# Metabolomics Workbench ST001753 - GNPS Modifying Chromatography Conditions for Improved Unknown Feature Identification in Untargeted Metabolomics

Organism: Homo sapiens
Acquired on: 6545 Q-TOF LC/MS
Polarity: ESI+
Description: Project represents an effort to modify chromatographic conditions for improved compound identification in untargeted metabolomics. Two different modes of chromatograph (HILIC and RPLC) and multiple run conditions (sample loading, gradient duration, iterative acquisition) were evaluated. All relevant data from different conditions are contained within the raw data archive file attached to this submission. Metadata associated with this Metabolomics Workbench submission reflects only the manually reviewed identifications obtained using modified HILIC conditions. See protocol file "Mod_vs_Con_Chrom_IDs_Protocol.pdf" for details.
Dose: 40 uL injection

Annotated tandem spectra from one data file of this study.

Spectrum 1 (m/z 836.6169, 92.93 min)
86.096: 36 / 123.116: 6 / 146.982: 91 "C2H5NaO4P+" / 184.073: 567 / 185.073: 8 / 631.567: 11 "C41H75O4+" / 653.547: 55 / 654.554: 10 "C37H78NNaO4P+ (C9H10O4 lost)" / 777.538: 151 / 778.539: 28 / 819.683: 7 / 836.613: 999 "C46H88NNaO8P+ (precursor)"
Interpretation: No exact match. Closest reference: PC 36:1 ([M+Na]+ 810.5983), shifted by +26.0157 (+C2H2). So [M+Na]+ of C46H88NO8P. The scaffold is a hypothesis.

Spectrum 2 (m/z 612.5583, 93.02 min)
57.070: 34 / 69.070: 16 / 71.086: 16 / 81.070: 15 / 83.086: 20 / 95.086: 28 / 97.101: 16 / 109.101: 21 / 135.117: 10 / 239.236: 22 / 265.253: 25 / 313.274: 647 "C19H37O3+" / 314.276: 39 / 339.290: 581 "C21H39O3+" / 340.293: 49 / 577.519: 999 "C37H69O4+ (H2O + NH3 lost)" / 578.522: 140
Interpretation: diacylglycerol; DG 16:0_18:1; C37H70O5; [M+NH4]+.

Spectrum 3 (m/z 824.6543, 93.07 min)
86.096: 26 / 104.106: 13 / 124.999: 12 / 184.073: 999 "C5H15NO4P+" / 185.077: 22 / 824.652: 639 "C48H91NO7P+ (precursor)"
Interpretation: Level 3: PC O-40:4 | C48H90NO7P | [M+H]+. Sum composition; the individual chains are not resolved.

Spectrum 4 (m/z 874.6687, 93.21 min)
86.096: 26 / 104.106: 15 / 124.998: 20 / 184.073: 999 "C5H15NO4P+" / 185.077: 15 / 874.667: 905 "C52H93NO7P+ (precursor)"
Interpretation: Level 3: PC O-44:7 | C52H92NO7P | [M+H]+.

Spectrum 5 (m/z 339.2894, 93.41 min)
43.056: 261 / 55.020: 94 / 55.055: 110 "C4H7+" / 57.034: 199 "C3H5O+" / 57.071: 200 / 67.055: 247 "C5H7+" / 69.070: 734 "C5H9+" / 71.086: 125 "C5H11+" / 79.055: 110 "C6H7+" / 81.071: 222 "C6H9+" / 83.086: 999 "C6H11+" / 83.117: 30 / 95.084: 247 / 97.065: 360 "C6H9O+" / 97.100: 134 / 98.981: 65 / 107.088: 46 / 111.078: 65 / 111.118: 513 / 121.101: 523 "C9H13+" / 125.095: 32 / 135.118: 337 / 137.127: 78 / 149.132: 274 "C11H17+ (C10H22O3 lost)" / 151.144: 45 / 153.127: 84 "C10H17O+ (C11H22O2 lost)" / 163.143: 62 / 167.142: 94 "C11H19O+ (C10H20O2 lost)" / 169.161: 65 / 179.175: 21 / 195.031: 76 / 205.035: 56 / 221.228: 30 / 247.240: 134 / 322.244: 35 / 339.288: 558 "C21H39O3+ (precursor)"
Interpretation: Composition C21H39O3+; not identified further. Confidence 1.00.
